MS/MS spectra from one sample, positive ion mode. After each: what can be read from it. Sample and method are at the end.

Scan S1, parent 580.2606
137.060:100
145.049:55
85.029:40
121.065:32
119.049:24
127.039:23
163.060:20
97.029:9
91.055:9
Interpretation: Likely formula C25H38O14 ([M+NH4]+, ion C25H42NO14+). (p = 0.99). Eluted at 259 s.
Assigned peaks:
85.029: C4H5O2+
91.055: C7H7+
97.029: C5H5O2+
119.049: C8H7O+
121.065: C8H9O+
127.039: C6H7O3+
137.060: C8H9O2+
145.049: C6H9O4+
163.060: C6H11O5+

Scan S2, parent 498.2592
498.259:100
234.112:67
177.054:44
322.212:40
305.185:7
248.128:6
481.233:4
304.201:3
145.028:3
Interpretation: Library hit: Di-feruloyl-spermidine; C27H35N3O6; [M+H]+; Oc1ccc(C=CC(=O)NCCCNCCCCNC(=O)C=Cc2ccc(O)c(OC)c2)cc1OC. Class: Phenols. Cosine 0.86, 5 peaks. Eluted at 264 s.
Assigned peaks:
145.028: C9H5O2+
177.054: C10H9O3+ feruloyl acylium
234.112: C13H16NO3+ (*CCCNC(=O)C=Cc1ccc(O)c(OC)c1)
305.185: C17H25N2O3+ (loss of C10H11NO3)
322.212: C17H28N3O3+ (loss of C10H8O3)
498.259: precursor

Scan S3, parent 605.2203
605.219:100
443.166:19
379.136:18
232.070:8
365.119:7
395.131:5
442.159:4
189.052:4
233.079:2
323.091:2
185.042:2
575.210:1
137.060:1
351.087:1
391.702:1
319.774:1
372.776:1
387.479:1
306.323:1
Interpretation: Likely formula C28H38O13 ([M+Na]+, ion C28H38NaO13+). (p = 0.99). Eluted at 279 s.
Assigned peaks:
137.060: C8H9O2+
185.042: C6H10NaO5+
189.052: C9H10NaO3+
232.070: C11H13NaO4+•
233.079: C11H14NaO4+
379.136: C17H24NaO8+
395.131: C17H24NaO9+
442.159: C22H27NaO8+•
443.166: C22H28NaO8+ (loss of C6H10O5)
575.210: C27H36NaO12+ (loss of CH2O)
605.219: precursor
Structure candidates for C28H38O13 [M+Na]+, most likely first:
COc1cc(C=CCO)cc(OC)c1OC(CO)Cc1cc(OC)c(OC2OC(CO)C(O)C(O)C2O)c(OC)c1 (in silico): 16%
COc1cc(C=CCO)cc(OC)c1OC(C)C(O)c1cc(OC)c(OC2OC(CO)C(O)C(O)C2O)c(OC)c1: 7%
none of these: 77%

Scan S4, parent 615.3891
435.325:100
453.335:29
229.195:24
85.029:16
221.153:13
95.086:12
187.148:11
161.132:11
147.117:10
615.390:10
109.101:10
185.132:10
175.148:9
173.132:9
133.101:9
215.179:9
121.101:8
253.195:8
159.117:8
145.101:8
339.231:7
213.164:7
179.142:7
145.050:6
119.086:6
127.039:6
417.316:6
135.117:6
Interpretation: Composition C36H55O8+; not identified further. (p = 1.00). Eluted at 283 s.
Assigned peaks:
85.029: C4H5O2+
95.086: C7H11+
109.101: C8H13+
119.086: C9H11+
121.101: C9H13+
127.039: C6H7O3+
133.101: C10H13+
135.117: C10H15+
145.050: C6H9O4+
145.101: C11H13+
147.117: C11H15+
159.117: C12H15+
161.132: C12H17+
173.132: C13H17+
175.148: C13H19+
179.142: C12H19O+
185.132: C14H17+
187.148: C14H19+
213.164: C16H21+
215.179: C16H23+
229.195: C17H25+
253.195: C19H25+
339.231: C23H31O2+
417.316: C30H41O+ (loss of C6H14O7)
435.325: C30H43O2+ (loss of C6H12O6)
453.335: C30H45O3+ (loss of C6H10O5)
615.390: precursor

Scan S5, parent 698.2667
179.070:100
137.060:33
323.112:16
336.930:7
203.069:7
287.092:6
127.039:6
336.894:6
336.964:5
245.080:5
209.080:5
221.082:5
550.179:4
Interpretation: Unknown. Eluted at 286 s.

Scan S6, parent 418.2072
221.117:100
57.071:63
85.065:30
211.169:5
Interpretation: Likely formula C19H28O9 ([M+NH4]+, ion C19H32NO9+). (p = 0.71). Eluted at 287 s.
Assigned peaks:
57.071: C4H9+
85.065: C5H9O+
211.169: C13H23O2+
221.117: C13H17O3+ (loss of C6H15NO6)

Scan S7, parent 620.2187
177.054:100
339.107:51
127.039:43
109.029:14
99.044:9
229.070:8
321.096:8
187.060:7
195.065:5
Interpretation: Likely formula C26H34O16 ([M+NH4]+, ion C26H38NO16+). Likely class: Cinnamic acids and derivatives. (p = 1.00). Eluted at 290 s.
Assigned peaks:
99.044: C5H7O2+
109.029: C6H5O2+
127.039: C6H7O3+
177.054: C10H9O3+
187.060: C8H11O5+
195.065: C10H11O4+
229.070: C10H13O6+
321.096: C16H17O7+
339.107: C16H19O8+

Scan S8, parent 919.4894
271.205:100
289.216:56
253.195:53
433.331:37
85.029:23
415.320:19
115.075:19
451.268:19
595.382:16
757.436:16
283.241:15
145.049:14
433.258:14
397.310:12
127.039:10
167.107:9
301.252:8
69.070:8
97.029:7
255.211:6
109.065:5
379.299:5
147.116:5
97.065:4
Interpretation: Composition C45H75O19+; not identified further. Likely class: Steroids and steroid derivatives. (p = 0.99). Eluted at 290 s.
Assigned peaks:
69.070: C5H9+
85.029: C4H5O2+
97.029: C5H5O2+
97.065: C6H9O+
109.065: C7H9O+
115.075: C6H11O2+
127.039: C6H7O3+
145.049: C6H9O4+
147.116: C11H15+
167.107: C10H15O2+
253.195: C19H25+
255.211: C19H27+
271.205: C19H27O+
283.241: C21H31+
289.216: C19H29O2+
301.252: C21H33O+
379.299: C27H39O+
397.310: C27H41O2+
415.320: C27H43O3+
433.258: C25H37O6+
433.331: C27H45O4+
451.268: C25H39O7+
595.382: C33H55O9+
757.436: C39H65O14+ (loss of C6H10O5)
Structure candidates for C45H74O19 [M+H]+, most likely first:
CC(CCC1(O)OC2CC3C4CC=C5CC(OC6OC(CO)C(OC7OC(CO)C(O)C(O)C7O)C(O)C6O)CCC5(C)C4CCC3(C)C2C1C)COC1OC(CO)C(O)C(O)C1O: 4%
Melongoside O, CC(CCC1(O)OC2CC3C4CC=C5CC(OC6OC(CO)C(O)C(OC7OC(CO)C(O)C(O)C7O)C6O)CCC5(C)C4CCC3(C)C2C1C)COC1OC(CO)C(O)C(O)C1O: 4%
CC(CCC1(O)OC2CC3C4CC=C5CC(OC6OC(CO)C(O)C(O)C6OC6OC(CO)C(O)C(O)C6O)CCC5(C)C4CCC3(C)C2C1C)COC1OC(CO)C(O)C(O)C1O: 3%
none of these: 89%

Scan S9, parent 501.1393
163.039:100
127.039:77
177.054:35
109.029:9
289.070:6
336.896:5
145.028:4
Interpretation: Composition C25H25O11+; not identified further. (p = 0.96). Eluted at 292 s.
Assigned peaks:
109.029: C6H5O2+
127.039: C6H7O3+
145.028: C9H5O2+
163.039: C9H7O3+
177.054: C10H9O3+
289.070: C15H13O6+

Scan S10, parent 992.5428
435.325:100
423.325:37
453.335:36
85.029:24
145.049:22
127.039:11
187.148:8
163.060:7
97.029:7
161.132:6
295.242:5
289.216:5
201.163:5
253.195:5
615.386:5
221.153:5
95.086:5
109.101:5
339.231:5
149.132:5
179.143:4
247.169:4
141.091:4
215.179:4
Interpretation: Likely formula C48H78O20 ([M+NH4]+, ion C48H82NO20+). Likely class: Steroids and steroid derivatives. (p = 0.99). Eluted at 293 s.
Assigned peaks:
85.029: C4H5O2+
95.086: C7H11+
97.029: C5H5O2+
109.101: C8H13+
127.039: C6H7O3+
141.091: C8H13O2+
145.049: C6H9O4+
149.132: C11H17+
161.132: C12H17+
163.060: C6H11O5+
179.143: C12H19O+
187.148: C14H19+
201.163: C15H21+
215.179: C16H23+
221.153: C14H21O2+
247.169: C16H23O2+
253.195: C19H25+
289.216: C19H29O2+
295.242: C22H31+
339.231: C23H31O2+
423.325: C29H43O2+
435.325: C30H43O2+
453.335: C30H45O3+

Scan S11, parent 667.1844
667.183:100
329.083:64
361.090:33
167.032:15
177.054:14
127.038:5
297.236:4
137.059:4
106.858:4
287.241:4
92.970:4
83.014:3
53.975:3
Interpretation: Likely formula C28H36O17 ([M+Na]+, ion C28H36NaO17+). Likely class: Carboxylic acids and derivatives. (p = 0.93). Eluted at 296 s.
Assigned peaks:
127.038: C6H7O3+
137.059: C8H9O2+
167.032: C6H8NaO4+
177.054: C10H9O3+
329.083: C12H18NaO9+
361.090: C16H18NaO8+
667.183: precursor

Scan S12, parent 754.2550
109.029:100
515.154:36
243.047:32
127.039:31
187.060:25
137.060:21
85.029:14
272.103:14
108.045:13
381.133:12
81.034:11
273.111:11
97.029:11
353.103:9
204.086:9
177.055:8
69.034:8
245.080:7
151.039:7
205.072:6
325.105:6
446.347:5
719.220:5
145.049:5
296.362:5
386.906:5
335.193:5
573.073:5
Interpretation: Likely formula C34H40O18 ([M+NH4]+, ion C34H44NO18+). Likely class: Lignan glycosides. (p = 0.95). Eluted at 297 s.
Assigned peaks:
69.034: C4H5O+
81.034: C5H5O+
85.029: C4H5O2+
97.029: C5H5O2+
109.029: C6H5O2+
127.039: C6H7O3+
137.060: C8H9O2+
145.049: C6H9O4+
151.039: C8H7O3+
177.055: C10H9O3+
187.060: C8H11O5+
204.086: C8H14NO5+
205.072: C8H13O6+
245.080: C14H13O4+
353.103: C20H17O6+
381.133: C22H21O6+
515.154: C26H27O11+
573.073: C22H21O18+ (loss of C12H23N)
719.220: C34H39O17+ (loss of H2O + NH3)

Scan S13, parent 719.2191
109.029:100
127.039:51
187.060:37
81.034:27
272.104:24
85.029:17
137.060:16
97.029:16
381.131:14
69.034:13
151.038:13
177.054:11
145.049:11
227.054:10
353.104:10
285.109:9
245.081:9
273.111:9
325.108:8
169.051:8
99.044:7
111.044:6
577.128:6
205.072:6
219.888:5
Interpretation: Composition C34H39O17+; not identified further. (p = 0.90). Eluted at 298 s.
Assigned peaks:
69.034: C4H5O+
81.034: C5H5O+
85.029: C4H5O2+
97.029: C5H5O2+
99.044: C5H7O2+
109.029: C6H5O2+
111.044: C6H7O2+
127.039: C6H7O3+
137.060: C8H9O2+
145.049: C6H9O4+
151.038: C8H7O3+
169.051: C8H9O4+
177.054: C10H9O3+
187.060: C8H11O5+
245.081: C14H13O4+
272.104: C16H16O4+•
325.108: C19H17O5+

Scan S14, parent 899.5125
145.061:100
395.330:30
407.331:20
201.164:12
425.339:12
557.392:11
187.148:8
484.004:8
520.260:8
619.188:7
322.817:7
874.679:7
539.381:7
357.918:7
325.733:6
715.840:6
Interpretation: Unassigned. Eluted at 298 s.

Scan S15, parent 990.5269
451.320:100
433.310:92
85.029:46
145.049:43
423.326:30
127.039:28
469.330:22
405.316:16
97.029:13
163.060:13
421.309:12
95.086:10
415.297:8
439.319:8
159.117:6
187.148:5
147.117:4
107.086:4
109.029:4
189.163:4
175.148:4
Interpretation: Likely formula C48H76O20 ([M+NH4]+, ion C48H80NO20+). (p = 0.99). Eluted at 299 s.
Assigned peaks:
85.029: C4H5O2+
95.086: C7H11+
97.029: C5H5O2+
107.086: C8H11+
109.029: C6H5O2+
127.039: C6H7O3+
145.049: C6H9O4+
147.117: C11H15+
159.117: C12H15+
163.060: C6H11O5+
175.148: C13H19+
187.148: C14H19+
405.316: C29H41O+
421.309: C29H41O2+
423.326: C29H43O2+
433.310: C30H41O2+
439.319: C29H43O3+
451.320: C30H43O3+
469.330: C30H45O4+

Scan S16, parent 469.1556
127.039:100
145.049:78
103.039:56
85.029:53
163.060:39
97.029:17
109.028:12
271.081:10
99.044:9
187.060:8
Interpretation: Composition C18H29O14+; not identified further. (p = 0.98). Eluted at 301 s.
Assigned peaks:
85.029: C4H5O2+
97.029: C5H5O2+
99.044: C5H7O2+
103.039: C4H7O3+
109.028: C6H5O2+
127.039: C6H7O3+
145.049: C6H9O4+
163.060: C6H11O5+
187.060: C8H11O5+
271.081: C12H15O7+ (loss of C6H14O7)

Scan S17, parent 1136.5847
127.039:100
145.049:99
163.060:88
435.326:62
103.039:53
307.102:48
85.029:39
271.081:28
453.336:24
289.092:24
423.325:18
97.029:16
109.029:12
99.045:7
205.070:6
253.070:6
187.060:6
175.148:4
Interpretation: Likely formula C54H86O24 ([M+NH4]+, ion C54H90NO24+). (p = 0.97). Eluted at 302 s.
Assigned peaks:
85.029: C4H5O2+
97.029: C5H5O2+
99.045: C5H7O2+
103.039: C4H7O3+
109.029: C6H5O2+
127.039: C6H7O3+
145.049: C6H9O4+
163.060: C6H11O5+
175.148: C13H19+
187.060: C8H11O5+
205.070: C8H13O6+
253.070: C12H13O6+
271.081: C12H15O7+
289.092: C12H17O8+
307.102: C12H19O9+
423.325: C29H43O2+
435.326: C30H43O2+
453.336: C30H45O3+

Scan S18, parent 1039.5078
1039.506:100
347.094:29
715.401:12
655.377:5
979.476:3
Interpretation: Likely formula C50H80O21 ([M+Na]+, ion C50H80NaO21+). Likely class: Prenol lipids. (p = 0.97). Eluted at 304 s.
Assigned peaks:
347.094: C12H20NaO10+
715.401: C38H60NaO11+
1039.506: precursor
Structure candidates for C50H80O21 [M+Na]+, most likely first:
CC(=O)OCC1OC(OC2C(O)CC3(C)C(CCC4(C)C3CC=C3C5CC(C)(C)CCC5(C(=O)OC5OC(COC6OC(CO)C(O)C(O)C6O)C(O)C(O)C5O)CCC34C)C2(C)CO)C(O)C(O)C1O: 17%
CC(=O)OCC1(C)C(OC2OC(CO)C(O)C(O)C2O)C(O)CC2(C)C1CCC1(C)C2CC=C2C3CC(C)(C)CCC3(C(=O)OC3OC(COC4OC(CO)C(O)C(O)C4O)C(O)C(O)C3O)CCC21C (in silico): 9%
none of these: 74%

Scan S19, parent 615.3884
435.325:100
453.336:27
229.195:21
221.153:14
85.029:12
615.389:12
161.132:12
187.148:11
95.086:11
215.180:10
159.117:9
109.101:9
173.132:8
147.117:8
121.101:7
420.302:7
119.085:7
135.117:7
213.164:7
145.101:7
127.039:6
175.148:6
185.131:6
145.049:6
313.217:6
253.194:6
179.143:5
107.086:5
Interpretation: Composition C36H55O8+; not identified further. (p = 1.00). Eluted at 305 s.
Assigned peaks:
85.029: C4H5O2+
95.086: C7H11+
107.086: C8H11+
109.101: C8H13+
119.085: C9H11+
121.101: C9H13+
127.039: C6H7O3+
135.117: C10H15+
145.049: C6H9O4+
145.101: C11H13+
147.117: C11H15+
159.117: C12H15+
161.132: C12H17+
173.132: C13H17+
175.148: C13H19+
179.143: C12H19O+
187.148: C14H19+
213.164: C16H21+
215.180: C16H23+
221.153: C14H21O2+
229.195: C17H25+
253.194: C19H25+
313.217: C21H29O2+
435.325: C30H43O2+ (loss of C6H12O6)
453.336: C30H45O3+ (loss of C6H10O5)
615.389: precursor

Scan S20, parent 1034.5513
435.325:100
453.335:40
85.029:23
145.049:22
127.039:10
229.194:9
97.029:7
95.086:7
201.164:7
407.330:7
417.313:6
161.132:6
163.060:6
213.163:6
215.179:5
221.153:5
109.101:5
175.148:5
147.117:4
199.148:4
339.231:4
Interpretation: Likely formula C50H80O21 ([M+NH4]+, ion C50H84NO21+). (p = 0.98). Eluted at 305 s.
Assigned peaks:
85.029: C4H5O2+
95.086: C7H11+
97.029: C5H5O2+
109.101: C8H13+
127.039: C6H7O3+
145.049: C6H9O4+
147.117: C11H15+
161.132: C12H17+
163.060: C6H11O5+
175.148: C13H19+
199.148: C15H19+
201.164: C15H21+
213.163: C16H21+
215.179: C16H23+
221.153: C14H21O2+
229.194: C17H25+
339.231: C23H31O2+
407.330: C29H43O+
435.325: C30H43O2+
453.335: C30H45O3+

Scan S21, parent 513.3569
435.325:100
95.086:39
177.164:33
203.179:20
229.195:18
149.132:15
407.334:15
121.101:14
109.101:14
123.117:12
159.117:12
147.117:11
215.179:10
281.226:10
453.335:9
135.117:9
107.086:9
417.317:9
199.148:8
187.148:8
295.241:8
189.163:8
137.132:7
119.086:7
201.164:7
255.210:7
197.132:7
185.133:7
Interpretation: Composition C32H49O5+; not identified further. (p = 1.00). Eluted at 306 s.
Assigned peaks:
95.086: C7H11+
107.086: C8H11+
109.101: C8H13+
119.086: C9H11+
121.101: C9H13+
123.117: C9H15+
135.117: C10H15+
137.132: C10H17+
147.117: C11H15+
149.132: C11H17+
159.117: C12H15+
177.164: C13H21+
185.133: C14H17+
187.148: C14H19+
189.163: C14H21+
197.132: C15H17+
199.148: C15H19+
201.164: C15H21+
203.179: C15H23+
215.179: C16H23+
229.195: C17H25+
255.210: C19H27+
281.226: C21H29+
295.241: C22H31+
417.317: C30H41O+ (loss of C2H8O4)
435.325: C30H43O2+ (loss of C2H6O3)
453.335: C30H45O3+ (loss of C2H4O2)

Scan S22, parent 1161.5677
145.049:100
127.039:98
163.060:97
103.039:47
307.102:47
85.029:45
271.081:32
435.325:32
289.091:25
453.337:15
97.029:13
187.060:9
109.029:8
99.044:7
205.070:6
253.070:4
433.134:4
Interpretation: Composition C56H89O25+; not identified further. (p = 1.00). Eluted at 312 s.
Assigned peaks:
85.029: C4H5O2+
97.029: C5H5O2+
99.044: C5H7O2+
103.039: C4H7O3+
109.029: C6H5O2+
127.039: C6H7O3+
145.049: C6H9O4+
163.060: C6H11O5+
187.060: C8H11O5+
205.070: C8H13O6+
253.070: C12H13O6+
271.081: C12H15O7+
289.091: C12H17O8+
307.102: C12H19O9+
433.134: C18H25O12+
435.325: C30H43O2+
453.337: C30H45O3+

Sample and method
Source: Hechtia texensis
MS platform: Orbitrap Fusion
Setting: botanical garden, adult live plants
Material: stem
Data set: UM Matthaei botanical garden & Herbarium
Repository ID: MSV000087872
